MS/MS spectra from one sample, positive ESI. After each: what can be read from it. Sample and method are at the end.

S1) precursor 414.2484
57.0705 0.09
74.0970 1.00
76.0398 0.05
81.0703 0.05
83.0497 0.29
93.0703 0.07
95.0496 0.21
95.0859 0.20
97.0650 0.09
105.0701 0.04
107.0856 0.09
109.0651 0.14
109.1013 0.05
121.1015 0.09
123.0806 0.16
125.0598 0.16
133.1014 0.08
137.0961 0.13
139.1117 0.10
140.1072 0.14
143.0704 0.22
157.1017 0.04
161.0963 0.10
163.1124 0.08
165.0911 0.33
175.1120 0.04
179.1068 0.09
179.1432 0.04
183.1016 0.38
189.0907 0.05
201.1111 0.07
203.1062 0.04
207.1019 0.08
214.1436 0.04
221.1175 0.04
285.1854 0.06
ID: Ion formula C21H36NO7+; adduct and structure open. Confidence 0.99. Retention time: 377 s.
Peak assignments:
57.0705 C4H9+
74.0970 C4H12N+
76.0398 C2H6NO2+
81.0703 C6H9+
83.0497 C5H7O+
93.0703 C7H9+
95.0496 C6H7O+
95.0859 C7H11+
97.0650 C6H9O+
105.0701 C8H9+
107.0856 C8H11+
109.0651 C7H9O+
109.1013 C8H13+
121.1015 C9H13+
123.0806 C8H11O+
125.0598 C7H9O2+
133.1014 C10H13+
137.0961 C9H13O+
139.1117 C9H15O+
140.1072 C8H14NO+
143.0704 C7H11O3+
157.1017 C12H13+
161.0963 C11H13O+
163.1124 C11H15O+
165.0911 C10H13O2+
175.1120 C12H15O+
179.1068 C11H15O2+
179.1432 C12H19O+
183.1016 C10H15O3+
189.0907 C12H13O2+
207.1019 C12H15O3+
214.1436 C11H20NO3+
221.1175 C13H17O3+ loss of C8H19NO4
285.1854 C19H25O2+ loss of C2H11NO5

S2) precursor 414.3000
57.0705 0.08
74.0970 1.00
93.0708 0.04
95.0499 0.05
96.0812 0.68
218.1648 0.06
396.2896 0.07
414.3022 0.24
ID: Ion formula C26H40NO3+; adduct and structure open. Confidence 0.94. Retention time: 382 s.
Peak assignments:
57.0705 C4H9+
74.0970 C4H12N+
93.0708 C7H9+
95.0499 C6H7O+
96.0812 C6H10N+
414.3022 C26H40NO3+ precursor

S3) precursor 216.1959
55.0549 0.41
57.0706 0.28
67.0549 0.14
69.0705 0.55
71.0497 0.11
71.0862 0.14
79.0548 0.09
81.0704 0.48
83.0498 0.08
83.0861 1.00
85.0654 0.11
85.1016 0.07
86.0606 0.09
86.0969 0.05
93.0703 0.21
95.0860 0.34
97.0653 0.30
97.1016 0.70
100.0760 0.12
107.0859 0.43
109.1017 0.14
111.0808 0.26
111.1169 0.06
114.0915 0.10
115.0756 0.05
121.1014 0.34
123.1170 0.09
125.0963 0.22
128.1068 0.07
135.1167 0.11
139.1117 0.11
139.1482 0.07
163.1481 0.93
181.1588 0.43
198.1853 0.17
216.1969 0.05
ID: Ion formula C12H26NO2+; adduct and structure open. Likely class: Fatty Acyls. Confidence 1.00. Retention time: 367 s.
Peak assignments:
55.0549 C4H7+ loss of C8H19NO2
57.0706 C4H9+ loss of C8H17NO2
67.0549 C5H7+ loss of C7H19NO2
69.0705 C5H9+ loss of C7H17NO2
71.0497 C4H7O+ loss of C8H19NO
71.0862 C5H11+ loss of C7H15NO2
79.0548 C6H7+ loss of C6H19NO2
81.0704 C6H9+ loss of C6H17NO2
83.0498 C5H7O+ loss of C7H19NO
83.0861 C6H11+ loss of C6H15NO2
85.0654 C5H9O+ loss of C7H17NO
85.1016 C6H13+ loss of C6H13NO2
86.0606 C4H8NO+ loss of C8H18O
86.0969 C5H12N+ loss of C7H14O2
93.0703 C7H9+ loss of C5H17NO2
95.0860 C7H11+ loss of C5H15NO2
97.0653 C6H9O+ loss of C6H17NO
97.1016 C7H13+ loss of C5H13NO2
100.0760 C5H10NO+ loss of C7H16O
107.0859 C8H11+ loss of C4H15NO2
109.1017 C8H13+ loss of C4H13NO2
111.0808 C7H11O+ loss of C5H15NO
111.1169 C8H15+ loss of C4H11NO2
114.0915 C6H12NO+ loss of C6H14O
115.0756 C6H11O2+ loss of C6H15N
121.1014 C9H13+ loss of C3H13NO2
123.1170 C9H15+ loss of C3H11NO2
128.1068 C7H14NO+ loss of C5H12O
135.1167 C10H15+ loss of C2H11NO2
139.1117 C9H15O+ loss of C3H11NO
139.1482 C10H19+ loss of C2H7NO2
163.1481 C12H19+ loss of 2 H2O + NH3
181.1588 C12H21O+ loss of H2O + NH3
198.1853 C12H24NO+ loss of H2O
216.1969 C12H26NO2+ precursor

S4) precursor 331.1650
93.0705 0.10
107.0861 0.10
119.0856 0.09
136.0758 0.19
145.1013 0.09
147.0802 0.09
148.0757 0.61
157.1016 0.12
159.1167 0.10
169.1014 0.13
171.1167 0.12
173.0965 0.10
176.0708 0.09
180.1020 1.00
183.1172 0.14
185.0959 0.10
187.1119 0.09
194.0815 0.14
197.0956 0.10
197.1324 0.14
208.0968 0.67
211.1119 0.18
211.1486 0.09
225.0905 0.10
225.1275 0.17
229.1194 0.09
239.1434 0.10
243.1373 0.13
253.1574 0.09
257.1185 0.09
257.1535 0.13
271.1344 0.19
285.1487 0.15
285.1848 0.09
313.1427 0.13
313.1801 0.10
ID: Ion formula C18H23N2O4+; adduct and structure open. Confidence 0.97. Retention time: 377 s.
Peak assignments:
93.0705 C7H9+
107.0861 C8H11+
119.0856 C9H11+
136.0758 C8H10NO+ loss of C10H13NO3
145.1013 C11H13+ loss of C7H10N2O4
147.0802 C10H11O+ loss of C8H12N2O3
148.0757 C9H10NO+ loss of C9H13NO3
157.1016 C12H13+ loss of C6H10N2O4
159.1167 C12H15+ loss of C6H8N2O4
169.1014 C13H13+ loss of C5H10N2O4
171.1167 C13H15+ loss of C5H8N2O4
173.0965 C12H13O+ loss of C6H10N2O3
176.0708 C10H10NO2+ loss of C8H13NO2
180.1020 C10H14NO2+ loss of C8H9NO2
183.1172 C14H15+ loss of C4H8N2O4
185.0959 C13H13O+ loss of C5H10N2O3
187.1119 C13H15O+ loss of C5H8N2O3
194.0815 C10H12NO3+ loss of C8H11NO
197.1324 C15H17+ loss of C3H6N2O4
208.0968 C11H14NO3+ loss of C7H9NO
211.1119 C15H15O+ loss of C3H8N2O3
211.1486 C16H19+ loss of C2H4N2O4
225.1275 C16H17O+ loss of C2H6N2O3
229.1194 C10H17N2O4+ loss of C8H6
239.1434 C17H19O+ loss of CH4N2O3
257.1185 C16H17O3+ loss of C2H6N2O
257.1535 C17H21O2+ loss of CH2N2O2
271.1344 C17H19O3+ loss of CH4N2O

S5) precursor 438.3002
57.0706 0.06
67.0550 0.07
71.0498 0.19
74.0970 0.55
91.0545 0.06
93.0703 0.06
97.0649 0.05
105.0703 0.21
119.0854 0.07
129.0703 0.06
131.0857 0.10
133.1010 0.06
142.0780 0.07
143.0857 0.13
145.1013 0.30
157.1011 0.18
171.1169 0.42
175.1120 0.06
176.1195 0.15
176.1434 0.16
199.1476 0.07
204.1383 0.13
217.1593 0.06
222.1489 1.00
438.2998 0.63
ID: Ion formula C28H40NO3+; adduct and structure open. Confidence 0.96. Retention time: 380 s.
Peak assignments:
57.0706 C4H9+
67.0550 C5H7+
71.0498 C4H7O+
74.0970 C4H12N+
91.0545 C7H7+
93.0703 C7H9+
97.0649 C6H9O+
105.0703 C8H9+
119.0854 C9H11+
129.0703 C10H9+
131.0857 C10H11+
133.1010 C10H13+
143.0857 C11H11+
145.1013 C11H13+
157.1011 C12H13+
171.1169 C13H15+
175.1120 C12H15O+
176.1195 C12H16O+•
176.1434 C12H18N+
204.1383 C13H18NO+
217.1593 C15H21O+
222.1489 C13H20NO2+
438.2998 C28H40NO3+ precursor

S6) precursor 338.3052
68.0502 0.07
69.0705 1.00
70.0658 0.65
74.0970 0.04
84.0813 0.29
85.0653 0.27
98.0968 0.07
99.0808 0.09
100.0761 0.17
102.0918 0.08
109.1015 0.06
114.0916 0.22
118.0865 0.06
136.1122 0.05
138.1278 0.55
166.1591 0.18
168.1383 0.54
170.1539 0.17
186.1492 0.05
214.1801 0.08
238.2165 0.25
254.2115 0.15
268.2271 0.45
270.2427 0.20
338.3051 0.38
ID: Ion formula C21H40NO2+; adduct and structure open. Confidence 0.92. Retention time: 374 s.
Peak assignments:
68.0502 C4H6N+
69.0705 C5H9+
70.0658 C4H8N+
74.0970 C4H12N+
84.0813 C5H10N+
85.0653 C5H9O+
98.0968 C6H12N+
99.0808 C6H11O+
100.0761 C5H10NO+
102.0918 C5H12NO+
109.1015 C8H13+
114.0916 C6H12NO+
118.0865 C5H12NO2+
136.1122 C9H14N+
138.1278 C9H16N+
166.1591 C11H20N+ loss of C10H20O2
168.1383 C10H18NO+ loss of C11H22O
170.1539 C10H20NO+ loss of C11H20O
186.1492 C10H20NO2+ loss of C11H20
214.1801 C12H24NO2+ loss of C9H16
238.2165 C15H28NO+ loss of C6H12O
254.2115 C15H28NO2+ loss of C6H12
268.2271 C16H30NO2+ loss of C5H10
270.2427 C16H32NO2+ loss of C5H8
338.3051 C21H40NO2+ precursor

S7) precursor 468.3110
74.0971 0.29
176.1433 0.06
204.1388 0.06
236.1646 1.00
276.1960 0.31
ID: Formula C29H41NO4 ([M+H]+), rings plus double bonds: 10. No structure assigned. Retention time: 390 s.
Peak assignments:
74.0971 C4H12N+
176.1433 C12H18N+
204.1388 C13H18NO+
236.1646 C14H22NO2+
276.1960 C17H26NO2+ loss of C12H16O2

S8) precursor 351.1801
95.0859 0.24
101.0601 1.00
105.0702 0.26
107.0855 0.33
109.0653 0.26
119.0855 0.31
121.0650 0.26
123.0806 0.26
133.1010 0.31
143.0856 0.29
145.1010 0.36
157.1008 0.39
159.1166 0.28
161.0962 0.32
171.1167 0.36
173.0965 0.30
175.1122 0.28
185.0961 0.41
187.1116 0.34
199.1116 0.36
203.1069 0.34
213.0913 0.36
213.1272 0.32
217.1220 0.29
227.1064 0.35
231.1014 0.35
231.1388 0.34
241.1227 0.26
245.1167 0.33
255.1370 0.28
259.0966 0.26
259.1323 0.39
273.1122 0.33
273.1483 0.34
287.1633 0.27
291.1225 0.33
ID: Ion formula C19H27O6+; adduct and structure open. Confidence 0.99. Retention time: 377 s.
Peak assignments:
95.0859 C7H11+
101.0601 C5H9O2+
105.0702 C8H9+
107.0855 C8H11+
109.0653 C7H9O+
119.0855 C9H11+
121.0650 C8H9O+
123.0806 C8H11O+
133.1010 C10H13+
143.0856 C11H11+
145.1010 C11H13+
157.1008 C12H13+ loss of C7H14O6
159.1166 C12H15+ loss of C7H12O6
161.0962 C11H13O+ loss of C8H14O5
171.1167 C13H15+ loss of C6H12O6
173.0965 C12H13O+ loss of C7H14O5
175.1122 C12H15O+ loss of C7H12O5
185.0961 C13H13O+ loss of C6H14O5
187.1116 C13H15O+ loss of C6H12O5
199.1116 C14H15O+ loss of C5H12O5
203.1069 C13H15O2+ loss of C6H12O4
213.1272 C15H17O+ loss of C4H10O5
217.1220 C14H17O2+ loss of C5H10O4
231.1014 C14H15O3+ loss of C5H12O3
231.1388 C15H19O2+ loss of C4H8O4
241.1227 C16H17O2+ loss of C3H10O4
273.1122 C16H17O4+ loss of C3H10O2

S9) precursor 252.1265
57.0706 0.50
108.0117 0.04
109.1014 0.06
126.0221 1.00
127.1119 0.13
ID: Likely formula C10H21NO4S ([M+H]+, ion C10H22NO4S+). Likely class: Fatty Acyls. Confidence 0.99. Retention time: 371 s.
Peak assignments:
57.0706 C4H9+ loss of C6H13NO4S
108.0117 C2H6NO2S+ loss of C8H16O2
109.1014 C8H13+ loss of C2H9NO4S
126.0221 C2H8NO3S+ loss of C8H14O
127.1119 C8H15O+ loss of C2H7NO3S

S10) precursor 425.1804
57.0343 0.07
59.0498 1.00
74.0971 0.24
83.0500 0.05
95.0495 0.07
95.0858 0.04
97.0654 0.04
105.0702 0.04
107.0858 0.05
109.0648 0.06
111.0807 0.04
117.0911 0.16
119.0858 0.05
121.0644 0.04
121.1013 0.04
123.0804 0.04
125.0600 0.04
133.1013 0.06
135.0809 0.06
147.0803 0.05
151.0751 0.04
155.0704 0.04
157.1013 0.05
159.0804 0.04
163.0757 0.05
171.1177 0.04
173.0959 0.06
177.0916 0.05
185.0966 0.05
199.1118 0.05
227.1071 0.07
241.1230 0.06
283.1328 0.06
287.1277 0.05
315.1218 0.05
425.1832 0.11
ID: Likely formula C21H28O9 ([M+H]+, ion C21H29O9+). Confidence 0.92. Retention time: 375 s.
Peak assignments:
57.0343 C3H5O+
59.0498 C3H7O+
83.0500 C5H7O+
95.0495 C6H7O+
95.0858 C7H11+
97.0654 C6H9O+
105.0702 C8H9+
107.0858 C8H11+
109.0648 C7H9O+
111.0807 C7H11O+
117.0911 C6H13O2+
119.0858 C9H11+
121.0644 C8H9O+
121.1013 C9H13+
123.0804 C8H11O+
125.0600 C7H9O2+
133.1013 C10H13+
135.0809 C9H11O+
147.0803 C10H11O+
151.0751 C9H11O2+
155.0704 C8H11O3+
157.1013 C12H13+
159.0804 C11H11O+
163.0757 C10H11O2+
171.1177 C13H15+
173.0959 C12H13O+
177.0916 C11H13O2+
185.0966 C13H13O+
199.1118 C14H15O+
227.1071 C15H15O2+ loss of C6H14O7
241.1230 C16H17O2+ loss of C5H12O7
283.1328 C18H19O3+ loss of C3H10O6
287.1277 C17H19O4+ loss of C4H10O5
425.1832 C21H29O9+ precursor

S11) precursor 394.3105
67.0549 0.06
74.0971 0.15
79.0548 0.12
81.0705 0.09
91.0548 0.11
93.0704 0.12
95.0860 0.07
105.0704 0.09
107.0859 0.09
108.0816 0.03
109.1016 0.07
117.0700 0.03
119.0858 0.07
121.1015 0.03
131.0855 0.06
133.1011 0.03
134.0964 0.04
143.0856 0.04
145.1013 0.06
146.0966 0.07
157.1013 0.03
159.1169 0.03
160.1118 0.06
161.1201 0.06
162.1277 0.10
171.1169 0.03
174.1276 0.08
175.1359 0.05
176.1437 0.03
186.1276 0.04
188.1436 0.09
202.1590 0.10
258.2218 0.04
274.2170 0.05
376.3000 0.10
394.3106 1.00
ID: Ion formula C27H40NO+; adduct and structure open. Confidence 0.97. Retention time: 390 s.
Peak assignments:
67.0549 C5H7+
74.0971 C4H12N+
79.0548 C6H7+
81.0705 C6H9+
91.0548 C7H7+
93.0704 C7H9+
95.0860 C7H11+
105.0704 C8H9+
107.0859 C8H11+
108.0816 C7H10N+
109.1016 C8H13+
117.0700 C9H9+
119.0858 C9H11+
121.1015 C9H13+
131.0855 C10H11+
133.1011 C10H13+
134.0964 C9H12N+
143.0856 C11H11+
145.1013 C11H13+
146.0966 C10H12N+
157.1013 C12H13+
159.1169 C12H15+
160.1118 C11H14N+
161.1201 C11H15N+•
162.1277 C11H16N+
171.1169 C13H15+
174.1276 C12H16N+
175.1359 C12H17N+•
176.1437 C12H18N+
186.1276 C13H16N+
188.1436 C13H18N+
202.1590 C14H20N+ loss of C13H20O
258.2218 C18H28N+ loss of C9H12O
274.2170 C18H28NO+ loss of C9H12
376.3000 C27H38N+ loss of H2O
394.3106 C27H40NO+ precursor

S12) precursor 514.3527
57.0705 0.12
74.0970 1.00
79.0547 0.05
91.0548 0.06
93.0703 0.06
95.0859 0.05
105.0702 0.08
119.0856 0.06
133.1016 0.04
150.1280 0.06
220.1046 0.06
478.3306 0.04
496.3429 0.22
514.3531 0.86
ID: Ion formula C31H48NO5+; adduct and structure open. Confidence 0.97. Retention time: 381 s.
Peak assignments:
57.0705 C4H9+
74.0970 C4H12N+
79.0547 C6H7+
91.0548 C7H7+
93.0703 C7H9+
95.0859 C7H11+
105.0702 C8H9+
119.0856 C9H11+
133.1016 C10H13+
150.1280 C10H16N+
496.3429 C31H46NO4+ loss of H2O
514.3531 C31H48NO5+ precursor

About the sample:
Source given for the study: environmental samples
MS platform: Q Exactive HF
Preparation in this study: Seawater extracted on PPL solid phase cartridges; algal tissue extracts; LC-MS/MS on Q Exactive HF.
Sample: extract: PPL solid phase extraction; material: seawater dissolved organic matter; setting: kelp forest site 1; water position: Benthos
Title: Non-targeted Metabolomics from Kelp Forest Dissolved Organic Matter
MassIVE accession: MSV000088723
